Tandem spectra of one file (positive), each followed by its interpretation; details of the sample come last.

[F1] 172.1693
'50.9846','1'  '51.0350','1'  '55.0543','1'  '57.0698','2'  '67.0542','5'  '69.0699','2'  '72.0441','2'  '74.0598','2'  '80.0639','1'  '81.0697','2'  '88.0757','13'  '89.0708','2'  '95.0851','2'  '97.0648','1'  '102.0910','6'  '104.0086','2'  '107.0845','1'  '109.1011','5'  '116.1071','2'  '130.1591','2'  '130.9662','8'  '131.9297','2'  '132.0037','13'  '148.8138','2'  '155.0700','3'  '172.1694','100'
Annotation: Ion C10H22NO+, likely [M+H]+ of C10H21NO; structure open. Estimated probability 0.96. Retention 623 s.
Candidates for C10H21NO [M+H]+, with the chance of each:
Decanamide, CCCCCCCCCC(N)=O (0.23)
none of these (0.77)
Fragment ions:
m/z 55.0543 C4H7+
m/z 57.0698 C4H9+
m/z 67.0542 C5H7+
m/z 69.0699 C5H9+
m/z 72.0441 C3H6NO+
m/z 74.0598 C3H8NO+ (C7H14 lost)
m/z 81.0697 C6H9+ (C4H13NO lost)
m/z 88.0757 C4H10NO+ (C6H12 lost)
m/z 95.0851 C7H11+ (C3H11NO lost)
m/z 102.0910 C5H12NO+ (C5H10 lost)
m/z 109.1011 C8H13+ (C2H9NO lost)
m/z 116.1071 C6H14NO+ (C4H8 lost)
m/z 130.1591 C8H20N+ (C2H2O lost)
m/z 172.1694 C10H22NO+ (precursor)

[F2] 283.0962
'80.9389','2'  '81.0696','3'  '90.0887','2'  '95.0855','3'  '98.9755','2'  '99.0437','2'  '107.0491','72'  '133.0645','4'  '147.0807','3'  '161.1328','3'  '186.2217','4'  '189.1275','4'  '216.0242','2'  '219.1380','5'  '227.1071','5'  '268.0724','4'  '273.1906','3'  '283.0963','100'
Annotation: Ion C17H15O4+, likely [M+H]+ of C17H14O4; structure open. Estimated probability 0.93. Retention 620 s.
Fragment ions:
m/z 81.0696 C6H9+
m/z 107.0491 C7H7O+
m/z 133.0645 C9H9O+
m/z 147.0807 C10H11O+
m/z 227.1071 C15H15O2+ (C2O2 lost)
m/z 283.0963 C17H15O4+ (precursor)

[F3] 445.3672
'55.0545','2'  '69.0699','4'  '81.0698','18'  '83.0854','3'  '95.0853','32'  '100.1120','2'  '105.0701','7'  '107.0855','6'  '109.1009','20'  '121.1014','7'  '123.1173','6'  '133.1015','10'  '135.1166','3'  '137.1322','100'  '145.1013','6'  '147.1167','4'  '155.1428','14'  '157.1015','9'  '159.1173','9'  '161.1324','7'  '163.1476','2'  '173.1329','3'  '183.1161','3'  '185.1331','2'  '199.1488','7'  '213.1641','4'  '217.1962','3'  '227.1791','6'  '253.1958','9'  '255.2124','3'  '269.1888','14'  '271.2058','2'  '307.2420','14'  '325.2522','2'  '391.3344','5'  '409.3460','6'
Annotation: Ion C29H49O3+, likely [M+H]+ of C29H48O3; structure open. Class: Steroids and steroid derivatives. Estimated probability 0.84. Retention 625 s.
Fragment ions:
m/z 81.0698 C6H9+
m/z 95.0853 C7H11+
m/z 105.0701 C8H9+
m/z 107.0855 C8H11+
m/z 109.1009 C8H13+
m/z 121.1014 C9H13+
m/z 123.1173 C9H15+
m/z 133.1015 C10H13+
m/z 137.1322 C10H17+
m/z 145.1013 C11H13+
m/z 155.1428 C10H19O+
m/z 157.1015 C12H13+
m/z 159.1173 C12H15+
m/z 161.1324 C12H17+
m/z 199.1488 C15H19+
m/z 227.1791 C17H23+
m/z 391.3344 C29H43+ (3 H2O lost)
m/z 409.3460 C29H45O+ (2 H2O lost)

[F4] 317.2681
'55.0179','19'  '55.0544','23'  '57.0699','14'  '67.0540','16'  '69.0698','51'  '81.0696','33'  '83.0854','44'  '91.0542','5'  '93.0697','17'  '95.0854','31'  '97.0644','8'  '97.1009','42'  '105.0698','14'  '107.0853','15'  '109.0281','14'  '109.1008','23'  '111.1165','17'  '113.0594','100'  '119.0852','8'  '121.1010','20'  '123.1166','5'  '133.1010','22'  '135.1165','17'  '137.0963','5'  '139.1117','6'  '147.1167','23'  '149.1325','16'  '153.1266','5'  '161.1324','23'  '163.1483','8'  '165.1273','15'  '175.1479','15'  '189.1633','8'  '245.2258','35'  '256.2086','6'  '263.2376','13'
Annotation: Ion C18H37O4+, likely [M+H]+ of C18H36O4; structure open. Class: Fatty Acyls. Estimated probability 0.98. Retention 627 s.
Fragment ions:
m/z 55.0179 C3H3O+
m/z 55.0544 C4H7+
m/z 57.0699 C4H9+
m/z 67.0540 C5H7+
m/z 69.0698 C5H9+
m/z 81.0696 C6H9+
m/z 83.0854 C6H11+
m/z 91.0542 C7H7+
m/z 93.0697 C7H9+
m/z 95.0854 C7H11+
m/z 97.0644 C6H9O+
m/z 97.1009 C7H13+
m/z 105.0698 C8H9+
m/z 107.0853 C8H11+
m/z 109.1008 C8H13+
m/z 111.1165 C8H15+
m/z 113.0594 C6H9O2+
m/z 119.0852 C9H11+
m/z 121.1010 C9H13+
m/z 123.1166 C9H15+
m/z 133.1010 C10H13+
m/z 135.1165 C10H15+
m/z 137.0963 C9H13O+
m/z 139.1117 C9H15O+
m/z 147.1167 C11H15+
m/z 149.1325 C11H17+
m/z 153.1266 C10H17O+
m/z 161.1324 C12H17+
m/z 163.1483 C12H19+
m/z 165.1273 C11H17O+
m/z 245.2258 C18H29+ (H8O4 lost)
m/z 263.2376 C18H31O+ (3 H2O lost)

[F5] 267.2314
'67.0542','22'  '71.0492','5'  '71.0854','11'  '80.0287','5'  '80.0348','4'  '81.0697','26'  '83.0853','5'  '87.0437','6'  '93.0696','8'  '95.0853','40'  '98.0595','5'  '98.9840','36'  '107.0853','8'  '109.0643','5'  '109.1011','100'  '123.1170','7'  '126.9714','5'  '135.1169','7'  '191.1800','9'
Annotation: The ion is C17H31O2+. Estimated probability 0.98. Retention 633 s.
Fragment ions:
m/z 67.0542 C5H7+
m/z 71.0492 C4H7O+
m/z 71.0854 C5H11+
m/z 81.0697 C6H9+
m/z 83.0853 C6H11+
m/z 87.0437 C4H7O2+
m/z 93.0696 C7H9+
m/z 95.0853 C7H11+
m/z 107.0853 C8H11+
m/z 109.0643 C7H9O+
m/z 109.1011 C8H13+
m/z 123.1170 C9H15+
m/z 135.1169 C10H15+
m/z 191.1800 C14H23+ (C3H8O2 lost)

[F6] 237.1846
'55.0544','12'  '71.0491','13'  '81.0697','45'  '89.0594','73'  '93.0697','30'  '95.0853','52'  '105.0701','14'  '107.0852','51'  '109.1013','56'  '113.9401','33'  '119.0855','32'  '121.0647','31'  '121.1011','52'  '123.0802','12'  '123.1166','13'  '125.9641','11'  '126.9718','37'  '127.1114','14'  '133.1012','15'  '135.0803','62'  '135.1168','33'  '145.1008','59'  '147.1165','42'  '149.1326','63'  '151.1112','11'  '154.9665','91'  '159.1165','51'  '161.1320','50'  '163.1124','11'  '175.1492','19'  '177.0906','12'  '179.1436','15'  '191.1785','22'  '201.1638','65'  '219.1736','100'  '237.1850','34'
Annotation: Ion C15H25O2+, likely [M+H]+ of C15H24O2; structure open. Estimated probability 0.98. Retention 628 s.
Fragment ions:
m/z 55.0544 C4H7+
m/z 71.0491 C4H7O+
m/z 81.0697 C6H9+
m/z 93.0697 C7H9+
m/z 95.0853 C7H11+
m/z 105.0701 C8H9+
m/z 107.0852 C8H11+
m/z 109.1013 C8H13+
m/z 119.0855 C9H11+
m/z 121.0647 C8H9O+
m/z 121.1011 C9H13+
m/z 123.0802 C8H11O+
m/z 123.1166 C9H15+
m/z 127.1114 C8H15O+
m/z 133.1012 C10H13+
m/z 135.0803 C9H11O+
m/z 135.1168 C10H15+
m/z 147.1165 C11H15+ (C4H10O2 lost)
m/z 149.1326 C11H17+ (C4H8O2 lost)
m/z 151.1112 C10H15O+ (C5H10O lost)
m/z 159.1165 C12H15+ (C3H10O2 lost)
m/z 161.1320 C12H17+ (C3H8O2 lost)
m/z 163.1124 C11H15O+ (C4H10O lost)
m/z 175.1492 C13H19+ (C2H6O2 lost)
m/z 179.1436 C12H19O+ (C3H6O lost)
m/z 191.1785 C14H23+ (CH2O2 lost)
m/z 201.1638 C15H21+ (2 H2O lost)
m/z 219.1736 C15H23O+ (H2O lost)
m/z 237.1850 C15H25O2+ (precursor)

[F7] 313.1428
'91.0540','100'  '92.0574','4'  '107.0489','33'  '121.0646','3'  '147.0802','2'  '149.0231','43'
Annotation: Ion C19H21O4+, likely [M+H]+ of C19H20O4; structure open. Estimated probability 0.99. Retention 672 s.
Fragment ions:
m/z 91.0540 C7H7+
m/z 107.0489 C7H7O+
m/z 149.0231 C8H5O3+

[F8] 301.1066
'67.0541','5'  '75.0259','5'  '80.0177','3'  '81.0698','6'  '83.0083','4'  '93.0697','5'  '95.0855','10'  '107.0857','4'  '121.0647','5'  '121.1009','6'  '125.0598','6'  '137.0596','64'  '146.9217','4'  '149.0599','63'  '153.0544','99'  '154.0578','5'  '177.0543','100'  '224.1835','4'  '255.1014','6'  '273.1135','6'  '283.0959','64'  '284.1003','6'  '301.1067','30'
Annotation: Ion C17H17O5+, likely [M+H]+ of C17H16O5; structure open. Estimated probability 0.97. Retention 622 s.
Candidates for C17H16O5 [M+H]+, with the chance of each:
Variabilin, COc1ccc2c(c1)OCC1(O)c3ccc(OC)cc3OC21 (0.19)
none of these (0.81)
Fragment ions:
m/z 67.0541 C5H7+
m/z 81.0698 C6H9+
m/z 93.0697 C7H9+
m/z 95.0855 C7H11+
m/z 107.0857 C8H11+
m/z 121.0647 C8H9O+
m/z 121.1009 C9H13+
m/z 125.0598 C7H9O2+
m/z 137.0596 C8H9O2+
m/z 149.0599 C9H9O2+
m/z 153.0544 C8H9O3+
m/z 177.0543 C10H9O3+
m/z 255.1014 C16H15O3+ (CH2O2 lost)
m/z 273.1135 C16H17O4+ (CO lost)
m/z 283.0959 C17H15O4+ (H2O lost)
m/z 301.1067 C17H17O5+ (precursor)

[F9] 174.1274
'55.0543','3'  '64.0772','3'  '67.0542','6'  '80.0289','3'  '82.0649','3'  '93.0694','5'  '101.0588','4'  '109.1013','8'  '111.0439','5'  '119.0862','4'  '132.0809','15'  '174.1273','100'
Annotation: Ion C12H16N+, likely [M+H]+ of C12H15N; structure open. Estimated probability 0.98. Retention 638 s.
Fragment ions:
m/z 55.0543 C4H7+
m/z 67.0542 C5H7+
m/z 82.0649 C5H8N+ (C7H8 lost)
m/z 93.0694 C7H9+ (C5H7N lost)
m/z 109.1013 C8H13+ (C4H3N lost)
m/z 119.0862 C9H11+ (C3H5N lost)
m/z 132.0809 C9H10N+ (C3H6 lost)
m/z 174.1273 C12H16N+ (precursor)

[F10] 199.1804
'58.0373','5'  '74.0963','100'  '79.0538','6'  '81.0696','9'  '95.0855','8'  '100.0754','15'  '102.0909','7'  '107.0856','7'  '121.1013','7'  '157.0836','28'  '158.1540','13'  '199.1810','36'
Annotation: Ion C11H23N2O+, likely [M+H]+ of C11H22N2O; structure open. Estimated probability 0.95. Retention 784 s.
Fragment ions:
m/z 74.0963 C4H12N+
m/z 79.0538 C6H7+
m/z 81.0696 C6H9+
m/z 95.0855 C7H11+
m/z 100.0754 C5H10NO+ (C6H13N lost)
m/z 102.0909 C5H12NO+ (C6H11N lost)
m/z 107.0856 C8H11+ (C3H12N2O lost)
m/z 121.1013 C9H13+ (C2H10N2O lost)
m/z 158.1540 C9H20NO+ (C2H3N lost)
m/z 199.1810 C11H23N2O+ (precursor)

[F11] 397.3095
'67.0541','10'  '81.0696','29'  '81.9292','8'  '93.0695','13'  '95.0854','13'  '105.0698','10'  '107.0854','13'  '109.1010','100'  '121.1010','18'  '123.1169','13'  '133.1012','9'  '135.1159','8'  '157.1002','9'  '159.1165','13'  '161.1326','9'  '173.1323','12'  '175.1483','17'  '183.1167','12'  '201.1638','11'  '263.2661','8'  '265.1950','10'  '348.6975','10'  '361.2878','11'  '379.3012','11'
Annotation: Best ion formula, uncertain: C27H41O2+. Estimated probability 0.90. Retention 633 s.
Fragment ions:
m/z 67.0541 C5H7+
m/z 81.0696 C6H9+
m/z 93.0695 C7H9+
m/z 95.0854 C7H11+
m/z 105.0698 C8H9+
m/z 107.0854 C8H11+
m/z 109.1010 C8H13+
m/z 121.1010 C9H13+
m/z 123.1169 C9H15+
m/z 133.1012 C10H13+
m/z 135.1159 C10H15+
m/z 157.1002 C12H13+
m/z 159.1165 C12H15+
m/z 161.1326 C12H17+
m/z 173.1323 C13H17+
m/z 175.1483 C13H19+
m/z 183.1167 C14H15+
m/z 201.1638 C15H21+
m/z 265.1950 C20H25+
m/z 361.2878 C27H37+ (2 H2O lost)
m/z 379.3012 C27H39O+ (H2O lost)

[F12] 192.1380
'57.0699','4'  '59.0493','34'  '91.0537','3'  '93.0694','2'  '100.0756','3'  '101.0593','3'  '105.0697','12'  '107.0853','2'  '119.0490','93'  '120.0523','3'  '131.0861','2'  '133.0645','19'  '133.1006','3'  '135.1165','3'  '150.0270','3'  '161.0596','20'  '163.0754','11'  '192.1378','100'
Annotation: The ion is C12H18NO+. Estimated probability 1.00. Retention 605 s.
Fragment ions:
m/z 59.0493 C3H7O+
m/z 105.0697 C8H9+ (C4H9NO lost)
m/z 119.0490 C8H7O+ (C4H11N lost)
m/z 133.0645 C9H9O+ (C3H9N lost)
m/z 192.1378 C12H18NO+ (precursor)

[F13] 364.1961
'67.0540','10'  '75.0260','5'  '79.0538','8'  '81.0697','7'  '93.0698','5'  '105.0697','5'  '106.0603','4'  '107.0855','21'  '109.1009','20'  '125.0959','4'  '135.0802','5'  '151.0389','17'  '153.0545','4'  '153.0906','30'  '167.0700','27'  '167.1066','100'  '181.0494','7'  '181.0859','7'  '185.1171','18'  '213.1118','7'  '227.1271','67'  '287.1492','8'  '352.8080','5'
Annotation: Ion C16H30NO8+, likely [M+NH4]+ of C16H26O8; structure open. Class: Carboxylic acids and derivatives. Estimated probability 0.96. Retention 605 s.
Fragment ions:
m/z 67.0540 C5H7+
m/z 79.0538 C6H7+
m/z 81.0697 C6H9+
m/z 93.0698 C7H9+
m/z 105.0697 C8H9+
m/z 107.0855 C8H11+
m/z 109.1009 C8H13+
m/z 125.0959 C8H13O+
m/z 135.0802 C9H11O+
m/z 151.0389 C8H7O3+
m/z 153.0545 C8H9O3+
m/z 153.0906 C9H13O2+
m/z 167.0700 C9H11O3+
m/z 167.1066 C10H15O2+
m/z 181.0494 C9H9O4+
m/z 181.0859 C10H13O3+
m/z 185.1171 C10H17O3+
m/z 213.1118 C11H17O4+
m/z 227.1271 C12H19O4+
m/z 287.1492 C14H23O6+ (C2H7NO2 lost)

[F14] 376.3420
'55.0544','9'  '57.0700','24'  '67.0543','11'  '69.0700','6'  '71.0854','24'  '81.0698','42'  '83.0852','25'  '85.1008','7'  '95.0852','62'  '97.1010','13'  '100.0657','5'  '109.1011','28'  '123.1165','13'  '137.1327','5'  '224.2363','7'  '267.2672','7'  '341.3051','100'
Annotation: [M+NH4]+ of C21H42O4. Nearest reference: MG 18:0; the fit is partial. The spectrum gives chain length, not branching or attachment site. Class: monoacylglycerol. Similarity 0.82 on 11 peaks. Retention 765 s.
Fragment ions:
m/z 71.0854 C5H11+
m/z 81.0698 C6H9+
m/z 83.0852 C6H11+
m/z 85.1008 C6H13+
m/z 95.0852 C7H11+
m/z 97.1010 C7H13+
m/z 109.1011 C8H13+
m/z 123.1165 C9H15+
m/z 137.1327 C10H17+
m/z 267.2672 C18H35O+
m/z 341.3051 C21H41O3+ (H2O + NH3 lost)

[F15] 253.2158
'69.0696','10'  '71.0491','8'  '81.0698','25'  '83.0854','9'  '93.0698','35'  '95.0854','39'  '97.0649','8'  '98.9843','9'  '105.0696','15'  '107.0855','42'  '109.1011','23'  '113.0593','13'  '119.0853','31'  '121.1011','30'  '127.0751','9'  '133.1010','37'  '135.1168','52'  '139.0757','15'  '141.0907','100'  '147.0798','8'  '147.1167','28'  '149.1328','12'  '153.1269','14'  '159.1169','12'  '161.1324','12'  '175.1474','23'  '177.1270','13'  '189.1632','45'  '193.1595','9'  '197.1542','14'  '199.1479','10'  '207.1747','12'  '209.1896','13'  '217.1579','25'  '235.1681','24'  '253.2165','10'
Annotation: The ion is C16H29O2+. Estimated probability 0.96. Retention 628 s.
Fragment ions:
m/z 69.0696 C5H9+
m/z 71.0491 C4H7O+
m/z 81.0698 C6H9+
m/z 83.0854 C6H11+
m/z 93.0698 C7H9+
m/z 95.0854 C7H11+
m/z 97.0649 C6H9O+
m/z 105.0696 C8H9+
m/z 107.0855 C8H11+
m/z 109.1011 C8H13+
m/z 113.0593 C6H9O2+
m/z 119.0853 C9H11+
m/z 121.1011 C9H13+
m/z 127.0751 C7H11O2+
m/z 133.1010 C10H13+
m/z 135.1168 C10H15+
m/z 139.0757 C8H11O2+
m/z 141.0907 C8H13O2+
m/z 149.1328 C11H17+
m/z 153.1269 C10H17O+
m/z 175.1474 C13H19+ (C3H10O2 lost)
m/z 189.1632 C14H21+ (C2H8O2 lost)
m/z 193.1595 C13H21O+ (C3H8O lost)
m/z 197.1542 C12H21O2+ (C4H8 lost)
m/z 207.1747 C14H23O+ (C2H6O lost)
m/z 209.1896 C14H25O+ (C2H4O lost)
m/z 253.2165 C16H29O2+ (precursor)

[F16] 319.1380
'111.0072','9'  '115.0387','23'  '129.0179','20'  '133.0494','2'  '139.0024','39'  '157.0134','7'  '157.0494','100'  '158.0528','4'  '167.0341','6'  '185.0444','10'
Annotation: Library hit: Acetyltriethyl citrate; C14H22O8; [M+H]+; O=C(OCC)C(CC(=O)OCC)(CC(=O)OCC)OC(C)=O. Class: Organic acids and derivatives / Carboxylic acids and derivatives. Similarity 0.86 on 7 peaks. Retention 619 s.
Fragment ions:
m/z 115.0387 C5H7O3+
m/z 129.0179 C5H5O4+
m/z 157.0134 C6H5O5+
m/z 157.0494 C7H9O4+
m/z 167.0341 C8H7O4+
m/z 185.0444 C8H9O5+

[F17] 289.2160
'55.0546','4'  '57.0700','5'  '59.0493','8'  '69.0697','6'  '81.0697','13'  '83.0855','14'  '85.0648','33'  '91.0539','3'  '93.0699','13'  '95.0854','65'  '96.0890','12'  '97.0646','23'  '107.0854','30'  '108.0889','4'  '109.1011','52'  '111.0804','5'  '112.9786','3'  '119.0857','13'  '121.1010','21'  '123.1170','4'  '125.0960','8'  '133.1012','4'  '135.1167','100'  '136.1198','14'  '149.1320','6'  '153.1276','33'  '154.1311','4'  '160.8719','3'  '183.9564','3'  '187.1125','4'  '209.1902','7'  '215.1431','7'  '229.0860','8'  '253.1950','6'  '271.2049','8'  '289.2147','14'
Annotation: The ion is C19H29O2+. Estimated probability 1.00. Retention 635 s.
Fragment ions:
m/z 57.0700 C4H9+
m/z 59.0493 C3H7O+
m/z 69.0697 C5H9+
m/z 81.0697 C6H9+
m/z 83.0855 C6H11+
m/z 85.0648 C5H9O+
m/z 93.0699 C7H9+
m/z 95.0854 C7H11+
m/z 97.0646 C6H9O+
m/z 107.0854 C8H11+
m/z 109.1011 C8H13+
m/z 111.0804 C7H11O+
m/z 119.0857 C9H11+
m/z 121.1010 C9H13+
m/z 123.1170 C9H15+
m/z 125.0960 C8H13O+
m/z 133.1012 C10H13+
m/z 135.1167 C10H15+
m/z 149.1320 C11H17+
m/z 153.1276 C10H17O+
m/z 209.1902 C14H25O+ (C5H4O lost)
m/z 215.1431 C15H19O+ (C4H10O lost)
m/z 253.1950 C19H25+ (2 H2O lost)
m/z 271.2049 C19H27O+ (H2O lost)
m/z 289.2147 C19H29O2+ (precursor)

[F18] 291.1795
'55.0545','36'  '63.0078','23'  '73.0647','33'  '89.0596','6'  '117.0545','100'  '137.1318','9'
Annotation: Ion C14H27O6+, likely [M+H]+ of C14H26O6; structure open. Estimated probability 0.95. Retention 656 s.
Candidates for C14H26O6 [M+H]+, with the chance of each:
CC(OC(=O)OC(C)(C)C)C(C)OC(=O)OC(C)(C)C (0.08)
CC(C)COC(=O)OC(C)C(C)OC(=O)OCC(C)C (0.04)
butan-2-yl 3-butan-2-yloxycarbonyloxybutan-2-yl carbonate, CCC(C)OC(=O)OC(C)C(C)OC(=O)OC(C)CC (0.04)
none of these (0.84)
Fragment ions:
m/z 55.0545 C4H7+
m/z 63.0078 CH3O3+
m/z 73.0647 C4H9O+
m/z 89.0596 C4H9O2+
m/z 117.0545 C5H9O3+
m/z 137.1318 C10H17+

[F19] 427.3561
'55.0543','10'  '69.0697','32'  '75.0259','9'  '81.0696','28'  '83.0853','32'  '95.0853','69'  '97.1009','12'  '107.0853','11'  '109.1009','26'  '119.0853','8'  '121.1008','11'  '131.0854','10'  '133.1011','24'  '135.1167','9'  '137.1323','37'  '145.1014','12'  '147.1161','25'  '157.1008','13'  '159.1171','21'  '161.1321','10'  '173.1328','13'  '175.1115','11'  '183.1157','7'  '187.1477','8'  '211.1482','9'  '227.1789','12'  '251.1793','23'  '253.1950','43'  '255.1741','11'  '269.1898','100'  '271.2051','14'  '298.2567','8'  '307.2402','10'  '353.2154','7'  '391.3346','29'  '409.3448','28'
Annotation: Ion C29H47O2+, likely [M+H]+ of C29H46O2; structure open. Class: Steroids and steroid derivatives. Estimated probability 0.84. Retention 624 s.
Fragment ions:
m/z 55.0543 C4H7+
m/z 69.0697 C5H9+
m/z 81.0696 C6H9+
m/z 83.0853 C6H11+
m/z 95.0853 C7H11+
m/z 97.1009 C7H13+
m/z 107.0853 C8H11+
m/z 109.1009 C8H13+
m/z 119.0853 C9H11+
m/z 121.1008 C9H13+
m/z 131.0854 C10H11+
m/z 133.1011 C10H13+
m/z 135.1167 C10H15+
m/z 137.1323 C10H17+
m/z 145.1014 C11H13+
m/z 147.1161 C11H15+
m/z 157.1008 C12H13+
m/z 159.1171 C12H15+
m/z 161.1321 C12H17+
m/z 173.1328 C13H17+
m/z 175.1115 C12H15O+
m/z 183.1157 C14H15+
m/z 187.1477 C14H19+
m/z 211.1482 C16H19+
m/z 227.1789 C17H23+
m/z 253.1950 C19H25+
m/z 255.1741 C18H23O+
m/z 269.1898 C19H25O+
m/z 271.2051 C19H27O+
m/z 391.3346 C29H43+ (2 H2O lost)
m/z 409.3448 C29H45O+ (H2O lost)

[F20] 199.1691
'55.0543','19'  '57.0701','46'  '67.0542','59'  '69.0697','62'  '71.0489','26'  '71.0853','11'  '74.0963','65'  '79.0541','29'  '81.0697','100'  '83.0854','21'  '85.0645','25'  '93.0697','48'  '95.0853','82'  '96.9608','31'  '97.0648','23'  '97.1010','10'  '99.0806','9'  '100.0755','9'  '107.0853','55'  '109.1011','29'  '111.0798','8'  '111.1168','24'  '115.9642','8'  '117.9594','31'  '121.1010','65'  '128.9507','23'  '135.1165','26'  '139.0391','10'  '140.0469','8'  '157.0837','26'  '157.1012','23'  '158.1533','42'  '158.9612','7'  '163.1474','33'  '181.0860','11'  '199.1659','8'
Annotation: Ion C12H23O2+, likely [M+H]+ of C12H22O2; structure open. Estimated probability 0.92. Retention 605 s.
Fragment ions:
m/z 55.0543 C4H7+
m/z 57.0701 C4H9+
m/z 67.0542 C5H7+
m/z 69.0697 C5H9+
m/z 71.0489 C4H7O+
m/z 71.0853 C5H11+
m/z 79.0541 C6H7+
m/z 81.0697 C6H9+
m/z 83.0854 C6H11+
m/z 85.0645 C5H9O+
m/z 93.0697 C7H9+
m/z 95.0853 C7H11+
m/z 97.0648 C6H9O+
m/z 97.1010 C7H13+
m/z 99.0806 C6H11O+
m/z 107.0853 C8H11+ (C4H12O2 lost)
m/z 109.1011 C8H13+ (C4H10O2 lost)
m/z 111.0798 C7H11O+ (C5H12O lost)
m/z 111.1168 C8H15+ (C4H8O2 lost)
m/z 121.1010 C9H13+ (C3H10O2 lost)
m/z 135.1165 C10H15+ (C2H8O2 lost)
m/z 163.1474 C12H19+ (2 H2O lost)

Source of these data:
The study covers: Bacteria, Fungi
MS platform: Q Exactive Plus
Preparation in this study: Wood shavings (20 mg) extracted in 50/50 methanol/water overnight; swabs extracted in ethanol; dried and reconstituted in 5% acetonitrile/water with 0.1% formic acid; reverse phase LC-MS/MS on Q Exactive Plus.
Extract: 50% methanol soak
Material: wood shavings extract
Method: reverse phase LC-MS/MS, Q Exactive Plus
Project: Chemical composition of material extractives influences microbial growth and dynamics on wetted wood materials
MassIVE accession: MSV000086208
